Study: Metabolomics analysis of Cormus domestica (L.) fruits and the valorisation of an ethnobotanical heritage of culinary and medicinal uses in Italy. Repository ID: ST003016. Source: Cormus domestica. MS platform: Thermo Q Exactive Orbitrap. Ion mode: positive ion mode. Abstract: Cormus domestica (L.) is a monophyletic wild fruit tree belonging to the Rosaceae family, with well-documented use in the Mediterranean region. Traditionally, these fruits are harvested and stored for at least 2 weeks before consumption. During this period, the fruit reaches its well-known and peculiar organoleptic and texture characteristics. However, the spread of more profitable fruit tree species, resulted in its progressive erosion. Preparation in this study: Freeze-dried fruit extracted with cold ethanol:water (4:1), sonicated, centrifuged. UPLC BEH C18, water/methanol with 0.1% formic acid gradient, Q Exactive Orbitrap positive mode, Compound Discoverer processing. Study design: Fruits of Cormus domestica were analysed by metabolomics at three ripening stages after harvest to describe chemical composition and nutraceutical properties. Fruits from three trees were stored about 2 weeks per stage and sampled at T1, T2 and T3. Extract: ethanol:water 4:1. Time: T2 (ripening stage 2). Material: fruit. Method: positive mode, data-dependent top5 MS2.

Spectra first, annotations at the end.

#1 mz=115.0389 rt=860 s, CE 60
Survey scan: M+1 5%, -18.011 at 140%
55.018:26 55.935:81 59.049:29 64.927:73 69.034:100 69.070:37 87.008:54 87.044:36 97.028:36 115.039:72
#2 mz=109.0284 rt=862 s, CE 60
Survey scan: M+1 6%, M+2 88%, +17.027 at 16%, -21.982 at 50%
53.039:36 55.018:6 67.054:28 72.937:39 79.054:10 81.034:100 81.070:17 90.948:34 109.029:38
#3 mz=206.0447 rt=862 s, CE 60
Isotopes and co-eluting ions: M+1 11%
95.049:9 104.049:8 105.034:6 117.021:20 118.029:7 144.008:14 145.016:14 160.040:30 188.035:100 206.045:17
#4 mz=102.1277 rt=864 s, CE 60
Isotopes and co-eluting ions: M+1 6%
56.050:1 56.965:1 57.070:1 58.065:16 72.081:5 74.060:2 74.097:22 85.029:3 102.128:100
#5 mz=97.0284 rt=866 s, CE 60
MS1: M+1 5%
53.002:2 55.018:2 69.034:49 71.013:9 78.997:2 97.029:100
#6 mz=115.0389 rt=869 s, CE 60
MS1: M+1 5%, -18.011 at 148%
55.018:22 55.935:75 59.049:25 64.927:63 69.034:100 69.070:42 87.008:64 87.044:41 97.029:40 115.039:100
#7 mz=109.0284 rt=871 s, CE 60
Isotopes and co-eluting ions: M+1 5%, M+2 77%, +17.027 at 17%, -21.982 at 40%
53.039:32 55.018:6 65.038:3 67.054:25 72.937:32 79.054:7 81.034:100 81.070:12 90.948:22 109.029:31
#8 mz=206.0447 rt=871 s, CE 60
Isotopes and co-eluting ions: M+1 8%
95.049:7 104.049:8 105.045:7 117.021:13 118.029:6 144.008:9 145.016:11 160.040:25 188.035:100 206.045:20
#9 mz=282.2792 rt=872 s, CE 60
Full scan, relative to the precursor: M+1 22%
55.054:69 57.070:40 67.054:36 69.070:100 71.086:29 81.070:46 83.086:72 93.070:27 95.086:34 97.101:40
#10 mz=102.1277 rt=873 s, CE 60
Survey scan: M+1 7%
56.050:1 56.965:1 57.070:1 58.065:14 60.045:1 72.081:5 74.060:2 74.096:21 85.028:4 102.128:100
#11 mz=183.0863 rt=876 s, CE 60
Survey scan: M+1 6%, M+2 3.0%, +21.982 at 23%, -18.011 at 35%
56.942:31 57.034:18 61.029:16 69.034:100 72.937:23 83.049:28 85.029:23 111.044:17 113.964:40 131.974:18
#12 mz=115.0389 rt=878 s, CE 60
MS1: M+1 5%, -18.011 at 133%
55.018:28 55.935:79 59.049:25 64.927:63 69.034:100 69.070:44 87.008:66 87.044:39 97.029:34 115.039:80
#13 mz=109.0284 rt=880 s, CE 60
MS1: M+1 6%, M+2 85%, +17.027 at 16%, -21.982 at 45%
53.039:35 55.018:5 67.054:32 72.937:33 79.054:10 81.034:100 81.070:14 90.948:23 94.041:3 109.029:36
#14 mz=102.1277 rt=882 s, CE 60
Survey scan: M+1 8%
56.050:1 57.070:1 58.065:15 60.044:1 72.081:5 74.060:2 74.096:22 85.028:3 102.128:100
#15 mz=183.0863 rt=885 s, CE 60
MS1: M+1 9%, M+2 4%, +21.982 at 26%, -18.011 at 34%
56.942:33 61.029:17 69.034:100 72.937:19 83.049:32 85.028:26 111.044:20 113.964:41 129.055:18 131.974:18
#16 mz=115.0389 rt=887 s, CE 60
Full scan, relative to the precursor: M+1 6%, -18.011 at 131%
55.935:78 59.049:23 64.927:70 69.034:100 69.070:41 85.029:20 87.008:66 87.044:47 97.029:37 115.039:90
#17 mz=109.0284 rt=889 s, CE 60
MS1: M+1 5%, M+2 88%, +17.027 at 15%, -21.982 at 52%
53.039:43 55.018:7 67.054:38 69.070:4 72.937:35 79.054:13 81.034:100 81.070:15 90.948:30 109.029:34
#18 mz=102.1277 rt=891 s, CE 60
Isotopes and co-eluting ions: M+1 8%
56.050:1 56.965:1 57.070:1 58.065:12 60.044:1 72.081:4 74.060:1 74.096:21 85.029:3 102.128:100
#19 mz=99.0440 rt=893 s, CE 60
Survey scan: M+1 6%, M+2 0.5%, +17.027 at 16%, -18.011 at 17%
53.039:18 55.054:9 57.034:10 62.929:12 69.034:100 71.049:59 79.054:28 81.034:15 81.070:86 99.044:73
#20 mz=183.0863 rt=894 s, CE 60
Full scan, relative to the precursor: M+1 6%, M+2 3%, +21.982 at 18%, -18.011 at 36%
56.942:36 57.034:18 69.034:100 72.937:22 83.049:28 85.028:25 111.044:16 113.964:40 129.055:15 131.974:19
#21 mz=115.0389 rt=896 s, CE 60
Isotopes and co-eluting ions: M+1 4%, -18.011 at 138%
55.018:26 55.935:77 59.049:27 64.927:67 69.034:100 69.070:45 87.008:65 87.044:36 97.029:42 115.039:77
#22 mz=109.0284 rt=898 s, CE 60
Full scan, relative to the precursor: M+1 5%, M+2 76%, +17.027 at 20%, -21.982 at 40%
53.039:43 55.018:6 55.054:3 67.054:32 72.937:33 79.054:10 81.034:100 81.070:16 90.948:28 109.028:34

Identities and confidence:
1 (115.0389): Ion C5H7O3+, likely [M+H]+ of C5H6O3; structure open.
Ranked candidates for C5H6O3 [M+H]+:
CC1=C(O)C(=O)CO1: 0.20
2H-pyran-4,5-diol, OC1=CCOC=C1O: 0.05
1,4-dioxepin-6-one, O=C1COC=COC1: 0.03
none of these: 0.72
Fragment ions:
115.039: precursor
97.028: C5H5O2+ (H2O lost)
87.044: C4H7O2+ (CO lost)
87.008: C3H3O3+ (C2H4 lost)
69.034: C4H5O+ (CH2O2 lost)
59.049: C3H7O+ (C2O2 lost)
55.018: C3H3O+ (C2H4O2 lost)
2 (109.0284): Ion formula C6H5O2+; adduct and structure open.
Ranked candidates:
5-Hydroxymethyl-2-furancarboxaldehyde, O=Cc1ccc(CO)o1 as [M+H-H2O]+: 0.09
pyrylium-3-carbaldehyde, O=Cc1ccc[o+]c1 as [M]+: 0.04
1,4-benzoquinone, O=C1C=CC(=O)C=C1 as [M+H]+: 0.04
4-oxohexa-2,5-dienoic acid, C=CC(=O)C=CC(=O)O as [M+H-H2O]+: 0.04
none of these: 0.79
Fragment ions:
109.029: precursor
81.034: C5H5O+ (CO lost)
55.018: C3H3O+ (C3H2O lost)
53.039: C4H5+ (C2O2 lost)
3 (206.0447): Ion C10H8NO4+, likely [M+H]+ of C10H7NO4; structure open.
Fragment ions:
206.045: precursor
188.035: C10H6NO3+ (H2O lost)
160.040: C9H6NO2+ (CH2O2 lost)
118.029: C7H4NO+ (C3H4O3 lost)
105.034: C7H5O+
104.049: C7H6N+
4 (102.1277): Ion C6H16N+, likely [M+H]+ of C6H15N; structure open.
Ranked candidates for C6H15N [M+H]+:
Triethylamine, CCN(CC)CC: 0.45
none of these: 0.55
Fragment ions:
102.128: precursor
74.097: C4H12N+ (C2H4 lost)
72.081: C4H10N+ (C2H6 lost)
58.065: C3H8N+ (C3H8 lost)
57.070: C4H9+ (C2H7N lost)
5 (97.0284): Best ion formula, uncertain: C5H5O2+.
Fragment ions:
97.029: precursor
71.013: C3H3O2+ (C2H2 lost)
69.034: C4H5O+ (CO lost)
53.002: C3HO+ (C2H4O lost)
6 (115.0389): Ion C5H7O3+, likely [M+H]+ of C5H6O3; structure open.
Ranked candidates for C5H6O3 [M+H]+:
CC1=C(O)C(=O)CO1: 0.20
2H-pyran-4,5-diol, OC1=CCOC=C1O: 0.05
1,4-dioxepin-6-one, O=C1COC=COC1: 0.03
none of these: 0.72
Fragment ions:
115.039: precursor
97.029: C5H5O2+ (H2O lost)
87.044: C4H7O2+ (CO lost)
87.008: C3H3O3+ (C2H4 lost)
69.034: C4H5O+ (CH2O2 lost)
59.049: C3H7O+ (C2O2 lost)
55.018: C3H3O+ (C2H4O2 lost)
7 (109.0284): Ion formula C6H5O2+; adduct and structure open.
Ranked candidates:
1,4-benzoquinone, O=C1C=CC(=O)C=C1 as [M+H]+: 0.29
1,2-Benzoquinone, O=C1C=CC=CC1=O as [M+H]+: 0.16
Pyrogallol, Oc1cccc(O)c1O as [M+H-H2O]+: 0.04
Hydroxyquinol, Oc1ccc(O)c(O)c1 as [M+H-H2O]+: 0.04
none of these: 0.47
Fragment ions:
109.029: precursor
81.034: C5H5O+ (CO lost)
55.018: C3H3O+ (C3H2O lost)
53.039: C4H5+ (C2O2 lost)
8 (206.0447): Ion C10H8NO4+, likely [M+H]+ of C10H7NO4; structure open.
Fragment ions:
206.045: precursor
188.035: C10H6NO3+ (H2O lost)
160.040: C9H6NO2+ (CH2O2 lost)
118.029: C7H4NO+ (C3H4O3 lost)
104.049: C7H6N+
9 (282.2792): Ion formula C18H36NO+; adduct and structure open.
Fragment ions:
97.101: C7H13+
95.086: C7H11+
93.070: C7H9+
83.086: C6H11+
81.070: C6H9+
71.086: C5H11+
69.070: C5H9+
67.054: C5H7+
57.070: C4H9+
55.054: C4H7+
10 (102.1277): Ion C6H16N+, likely [M+H]+ of C6H15N; structure open. Class: Organonitrogen compounds.
Ranked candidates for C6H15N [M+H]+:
Triethylamine, CCN(CC)CC: 0.45
none of these: 0.55
Fragment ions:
102.128: precursor
74.096: C4H12N+ (C2H4 lost)
72.081: C4H10N+ (C2H6 lost)
58.065: C3H8N+ (C3H8 lost)
57.070: C4H9+ (C2H7N lost)
11 (183.0863): Ion C6H15O6+, likely [M+H]+ of C6H14O6; structure open.
Ranked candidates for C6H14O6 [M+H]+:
Mannitol, OCC(O)C(O)C(O)C(O)CO: 0.44
none of these: 0.56
Fragment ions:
111.044: C6H7O2+ (H8O4 lost)
85.029: C4H5O2+ (C2H10O4 lost)
83.049: C5H7O+
69.034: C4H5O+
61.029: C2H5O2+
57.034: C3H5O+
12 (115.0389): Ion C5H7O3+, likely [M+H]+ of C5H6O3; structure open.
Ranked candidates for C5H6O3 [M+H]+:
CC1=C(O)C(=O)CO1: 0.20
2H-pyran-4,5-diol, OC1=CCOC=C1O: 0.05
1,4-dioxepin-6-one, O=C1COC=COC1: 0.03
none of these: 0.72
Fragment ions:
115.039: precursor
97.029: C5H5O2+ (H2O lost)
87.044: C4H7O2+ (CO lost)
87.008: C3H3O3+ (C2H4 lost)
69.034: C4H5O+ (CH2O2 lost)
59.049: C3H7O+ (C2O2 lost)
55.018: C3H3O+ (C2H4O2 lost)
13 (109.0284): Ion formula C6H5O2+; adduct and structure open.
Ranked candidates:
1,4-benzoquinone, O=C1C=CC(=O)C=C1 as [M+H]+: 0.29
1,2-Benzoquinone, O=C1C=CC=CC1=O as [M+H]+: 0.16
Pyrogallol, Oc1cccc(O)c1O as [M+H-H2O]+: 0.04
Hydroxyquinol, Oc1ccc(O)c(O)c1 as [M+H-H2O]+: 0.04
none of these: 0.47
Fragment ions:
109.029: precursor
81.034: C5H5O+ (CO lost)
55.018: C3H3O+ (C3H2O lost)
53.039: C4H5+ (C2O2 lost)
14 (102.1277): Ion C6H16N+, likely [M+H]+ of C6H15N; structure open.
Ranked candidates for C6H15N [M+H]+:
Triethylamine, CCN(CC)CC: 0.45
none of these: 0.55
Fragment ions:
102.128: precursor
74.096: C4H12N+ (C2H4 lost)
72.081: C4H10N+ (C2H6 lost)
58.065: C3H8N+ (C3H8 lost)
57.070: C4H9+ (C2H7N lost)
15 (183.0863): Ion C6H15O6+, likely [M+H]+ of C6H14O6; structure open.
Ranked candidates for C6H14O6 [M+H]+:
Mannitol, OCC(O)C(O)C(O)C(O)CO: 0.44
none of these: 0.56
Fragment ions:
129.055: C6H9O3+ (3 H2O lost)
111.044: C6H7O2+ (H8O4 lost)
85.028: C4H5O2+ (C2H10O4 lost)
83.049: C5H7O+
69.034: C4H5O+
61.029: C2H5O2+
16 (115.0389): Ion C5H7O3+, likely [M+H]+ of C5H6O3; structure open.
Ranked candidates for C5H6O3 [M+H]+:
CC1=C(O)C(=O)CO1: 0.20
2H-pyran-4,5-diol, OC1=CCOC=C1O: 0.05
1,4-dioxepin-6-one, O=C1COC=COC1: 0.03
none of these: 0.72
Fragment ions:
115.039: precursor
97.029: C5H5O2+ (H2O lost)
87.044: C4H7O2+ (CO lost)
87.008: C3H3O3+ (C2H4 lost)
85.029: C4H5O2+ (CH2O lost)
69.034: C4H5O+ (CH2O2 lost)
59.049: C3H7O+ (C2O2 lost)
17 (109.0284): Ion formula C6H5O2+; adduct and structure open.
Ranked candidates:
1,4-benzoquinone, O=C1C=CC(=O)C=C1 as [M+H]+: 0.29
1,2-Benzoquinone, O=C1C=CC=CC1=O as [M+H]+: 0.16
Pyrogallol, Oc1cccc(O)c1O as [M+H-H2O]+: 0.04
Hydroxyquinol, Oc1ccc(O)c(O)c1 as [M+H-H2O]+: 0.04
none of these: 0.47
Fragment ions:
109.029: precursor
81.034: C5H5O+ (CO lost)
55.018: C3H3O+ (C3H2O lost)
53.039: C4H5+ (C2O2 lost)
18 (102.1277): Ion formula C6H16N+; adduct and structure open.
Fragment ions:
102.128: precursor
74.096: C4H12N+ (C2H4 lost)
72.081: C4H10N+ (C2H6 lost)
58.065: C3H8N+ (C3H8 lost)
57.070: C4H9+ (C2H7N lost)
19 (99.0440): Ion formula C5H7O2+; adduct and structure open.
Fragment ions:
99.044: precursor
81.034: C5H5O+ (H2O lost)
71.049: C4H7O+ (CO lost)
69.034: C4H5O+ (CH2O lost)
57.034: C3H5O+ (C2H2O lost)
55.054: C4H7+ (CO2 lost)
53.039: C4H5+ (CH2O2 lost)
20 (183.0863): Ion C6H15O6+, likely [M+H]+ of C6H14O6; structure open.
Ranked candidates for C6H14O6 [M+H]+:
Mannitol, OCC(O)C(O)C(O)C(O)CO: 0.44
none of these: 0.56
Fragment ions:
129.055: C6H9O3+ (3 H2O lost)
111.044: C6H7O2+ (H8O4 lost)
85.028: C4H5O2+ (C2H10O4 lost)
83.049: C5H7O+
69.034: C4H5O+
57.034: C3H5O+
21 (115.0389): Ion C5H7O3+, likely [M+H]+ of C5H6O3; structure open.
Ranked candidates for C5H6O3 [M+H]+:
CC1=C(O)C(=O)CO1: 0.20
2H-pyran-4,5-diol, OC1=CCOC=C1O: 0.05
1,4-dioxepin-6-one, O=C1COC=COC1: 0.03
none of these: 0.72
Fragment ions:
115.039: precursor
97.029: C5H5O2+ (H2O lost)
87.044: C4H7O2+ (CO lost)
87.008: C3H3O3+ (C2H4 lost)
69.034: C4H5O+ (CH2O2 lost)
59.049: C3H7O+ (C2O2 lost)
55.018: C3H3O+ (C2H4O2 lost)
22 (109.0284): Ion formula C6H5O2+; adduct and structure open.
Ranked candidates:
1,4-benzoquinone, O=C1C=CC(=O)C=C1 as [M+H]+: 0.29
1,2-Benzoquinone, O=C1C=CC=CC1=O as [M+H]+: 0.16
Pyrogallol, Oc1cccc(O)c1O as [M+H-H2O]+: 0.04
Hydroxyquinol, Oc1ccc(O)c(O)c1 as [M+H-H2O]+: 0.04
none of these: 0.47
Fragment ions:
109.028: precursor
81.034: C5H5O+ (CO lost)
55.018: C3H3O+ (C3H2O lost)
53.039: C4H5+ (C2O2 lost)
